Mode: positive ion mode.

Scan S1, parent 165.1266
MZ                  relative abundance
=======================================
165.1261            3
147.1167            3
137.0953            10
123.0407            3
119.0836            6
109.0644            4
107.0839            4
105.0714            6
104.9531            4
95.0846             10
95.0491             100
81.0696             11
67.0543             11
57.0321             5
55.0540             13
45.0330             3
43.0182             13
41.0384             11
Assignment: Ion formula C11H17O+; adduct and structure open.
Annotated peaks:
- 41.0384: C3H5+
- 43.0182: C2H3O+
- 55.0540: C4H7+
- 67.0543: C5H7+ (loss of C6H10O)
- 81.0696: C6H9+ (loss of C5H8O)
- 95.0491: C6H7O+ (loss of C5H10)
- 95.0846: C7H11+ (loss of C4H6O)
- 109.0644: C7H9O+ (loss of C4H8)
- 137.0953: C9H13O+ (loss of C2H4)
- 165.1261: C11H17O+ (precursor)

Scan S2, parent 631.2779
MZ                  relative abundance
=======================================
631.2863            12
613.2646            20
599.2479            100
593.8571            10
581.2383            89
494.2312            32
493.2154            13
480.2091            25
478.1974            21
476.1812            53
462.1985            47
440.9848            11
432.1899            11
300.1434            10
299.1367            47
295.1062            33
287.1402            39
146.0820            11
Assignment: C34H39N4O8+; most likely C34H38N4O8 as [M+H]+. No structure assigned. Likely class: Tetrapyrroles and derivatives.
Annotated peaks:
- 287.1402: C19H17N3+•
- 295.1062: C17H15N2O3+
- 299.1367: C14H21NO6+•
- 300.1434: C14H22NO6+
- 432.1899: C25H26N3O4+
- 462.1985: C23H30N2O8+•
- 476.1812: C26H26N3O6+
- 478.1974: C26H28N3O6+
- 494.2312: C32H32NO4+
- 581.2383: C33H33N4O6+ (loss of CH6O2)
- 599.2479: C33H35N4O7+ (loss of CH4O)
- 613.2646: C34H37N4O7+ (loss of H2O)

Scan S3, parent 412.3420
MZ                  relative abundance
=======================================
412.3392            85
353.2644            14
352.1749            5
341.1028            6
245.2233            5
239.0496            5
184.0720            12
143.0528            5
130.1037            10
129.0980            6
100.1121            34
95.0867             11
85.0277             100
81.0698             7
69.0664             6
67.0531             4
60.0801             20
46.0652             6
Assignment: Ion formula C24H46NO4+; adduct and structure open.
Annotated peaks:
- 46.0652: C2H8N+
- 60.0801: C3H10N+
- 81.0698: C6H9+
- 85.0277: C4H5O2+
- 100.1121: C6H14N+
- 184.0720: C9H12O4+•
- 412.3392: C24H46NO4+ (precursor)

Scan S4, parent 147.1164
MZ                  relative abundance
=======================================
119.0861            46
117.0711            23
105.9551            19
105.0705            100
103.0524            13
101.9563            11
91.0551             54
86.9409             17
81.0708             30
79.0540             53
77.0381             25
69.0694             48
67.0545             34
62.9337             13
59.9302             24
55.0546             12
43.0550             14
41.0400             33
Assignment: Ion formula C11H15+; adduct and structure open. Possibly formed in the source.
Annotated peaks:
- 43.0550: C3H7+
- 55.0546: C4H7+ (loss of C7H8)
- 67.0545: C5H7+ (loss of C6H8)
- 69.0694: C5H9+ (loss of C6H6)
- 77.0381: C6H5+ (loss of C5H10)
- 79.0540: C6H7+ (loss of C5H8)
- 105.0705: C8H9+ (loss of C3H6)
- 119.0861: C9H11+ (loss of C2H4)

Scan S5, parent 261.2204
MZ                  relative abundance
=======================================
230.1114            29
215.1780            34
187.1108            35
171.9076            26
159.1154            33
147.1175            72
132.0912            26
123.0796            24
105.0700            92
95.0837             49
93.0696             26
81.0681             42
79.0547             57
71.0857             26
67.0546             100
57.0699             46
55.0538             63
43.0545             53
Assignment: Ion formula C18H29O+; adduct and structure open.
Annotated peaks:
- 43.0545: C3H7+
- 55.0538: C4H7+
- 57.0699: C4H9+
- 67.0546: C5H7+
- 71.0857: C5H11+
- 79.0547: C6H7+
- 93.0696: C7H9+
- 105.0700: C8H9+
- 123.0796: C8H11O+
- 147.1175: C11H15+

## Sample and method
Sample origin: Homo sapiens
Instrument: 6545 Q-TOF LC/MS
Project: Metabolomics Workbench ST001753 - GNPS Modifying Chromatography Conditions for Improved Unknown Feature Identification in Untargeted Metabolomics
